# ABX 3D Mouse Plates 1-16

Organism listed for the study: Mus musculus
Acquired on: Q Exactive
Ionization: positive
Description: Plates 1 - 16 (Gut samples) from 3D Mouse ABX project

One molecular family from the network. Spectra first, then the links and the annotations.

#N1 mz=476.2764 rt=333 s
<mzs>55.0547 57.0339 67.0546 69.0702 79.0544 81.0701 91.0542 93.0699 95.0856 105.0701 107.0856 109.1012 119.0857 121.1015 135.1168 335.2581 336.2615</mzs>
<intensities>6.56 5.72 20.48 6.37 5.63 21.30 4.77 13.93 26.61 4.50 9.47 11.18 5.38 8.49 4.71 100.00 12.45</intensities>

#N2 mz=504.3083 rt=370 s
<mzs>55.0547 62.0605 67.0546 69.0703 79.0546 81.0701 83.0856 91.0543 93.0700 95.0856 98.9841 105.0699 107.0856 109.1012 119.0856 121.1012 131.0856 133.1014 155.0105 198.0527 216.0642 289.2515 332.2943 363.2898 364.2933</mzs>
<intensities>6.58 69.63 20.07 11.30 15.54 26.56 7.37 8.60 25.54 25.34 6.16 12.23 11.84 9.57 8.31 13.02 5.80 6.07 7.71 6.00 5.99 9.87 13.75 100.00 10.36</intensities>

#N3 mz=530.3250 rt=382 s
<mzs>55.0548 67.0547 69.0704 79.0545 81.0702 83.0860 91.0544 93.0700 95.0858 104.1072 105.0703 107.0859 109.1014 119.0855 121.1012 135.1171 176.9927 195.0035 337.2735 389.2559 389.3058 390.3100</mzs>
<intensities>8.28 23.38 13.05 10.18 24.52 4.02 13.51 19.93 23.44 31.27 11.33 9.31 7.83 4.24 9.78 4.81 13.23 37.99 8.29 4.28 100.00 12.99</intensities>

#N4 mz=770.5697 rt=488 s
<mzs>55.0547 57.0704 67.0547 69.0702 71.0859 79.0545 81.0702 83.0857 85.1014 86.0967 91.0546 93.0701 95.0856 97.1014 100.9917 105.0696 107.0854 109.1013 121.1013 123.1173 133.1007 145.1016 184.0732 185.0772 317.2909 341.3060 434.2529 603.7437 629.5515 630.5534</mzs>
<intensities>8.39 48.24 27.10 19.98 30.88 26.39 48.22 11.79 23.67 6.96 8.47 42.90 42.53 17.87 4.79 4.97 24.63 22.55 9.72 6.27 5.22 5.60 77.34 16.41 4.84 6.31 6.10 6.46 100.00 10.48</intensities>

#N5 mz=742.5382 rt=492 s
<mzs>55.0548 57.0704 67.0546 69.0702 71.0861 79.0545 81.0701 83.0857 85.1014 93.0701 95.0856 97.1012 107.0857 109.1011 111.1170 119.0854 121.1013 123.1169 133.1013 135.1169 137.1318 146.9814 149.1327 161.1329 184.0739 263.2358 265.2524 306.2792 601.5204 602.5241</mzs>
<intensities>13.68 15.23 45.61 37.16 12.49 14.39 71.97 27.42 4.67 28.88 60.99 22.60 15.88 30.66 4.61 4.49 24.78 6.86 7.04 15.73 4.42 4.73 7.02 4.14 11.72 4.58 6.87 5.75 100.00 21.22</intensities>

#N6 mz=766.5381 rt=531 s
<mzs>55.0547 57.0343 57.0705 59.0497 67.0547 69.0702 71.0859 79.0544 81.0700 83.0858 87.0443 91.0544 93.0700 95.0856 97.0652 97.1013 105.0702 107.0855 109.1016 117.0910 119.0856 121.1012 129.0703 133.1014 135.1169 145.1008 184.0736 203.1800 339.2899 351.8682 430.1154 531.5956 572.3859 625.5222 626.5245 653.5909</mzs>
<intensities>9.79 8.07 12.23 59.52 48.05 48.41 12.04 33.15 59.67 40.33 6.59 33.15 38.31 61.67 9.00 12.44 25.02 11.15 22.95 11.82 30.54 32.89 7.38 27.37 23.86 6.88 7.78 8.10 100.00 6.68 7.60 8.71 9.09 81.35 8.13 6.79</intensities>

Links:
N5 - N1: 266.2618 (+C18H34O)
N2 - N1: 28.0319 (+C2H4)
N3 - N1: 54.0486 (+C4H6)
N4 - N5: 28.0315 (+C2H4)
N6 - N5: 23.9999 (+C2)

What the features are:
N1: Assigned ions: 335.2581 C21H35O3+, 95.0856 C7H11+. Fragments are those of a lysophosphatidylethanolamine. Mass fits LPE 18:3, C23H42NO7P, as [M+H]+. The chain is known only by its carbons and double bonds.
N5: Composition C41H77NO8P+; not identified further. Likely class: Glycerophospholipids.
N2: LPE 20:3, C25H46NO7P, [M+H]+; lysophosphatidylethanolamine by its class-specific fragments.
N3: Level 3: LPE 22:4 | C27H48NO7P | [M+H]+.
N4: Composition C43H81NO8P+; not identified further. Estimated probability 1.00.
N6: Composition C43H77NO8P+; not identified further. Likely class: Glycerophospholipids.
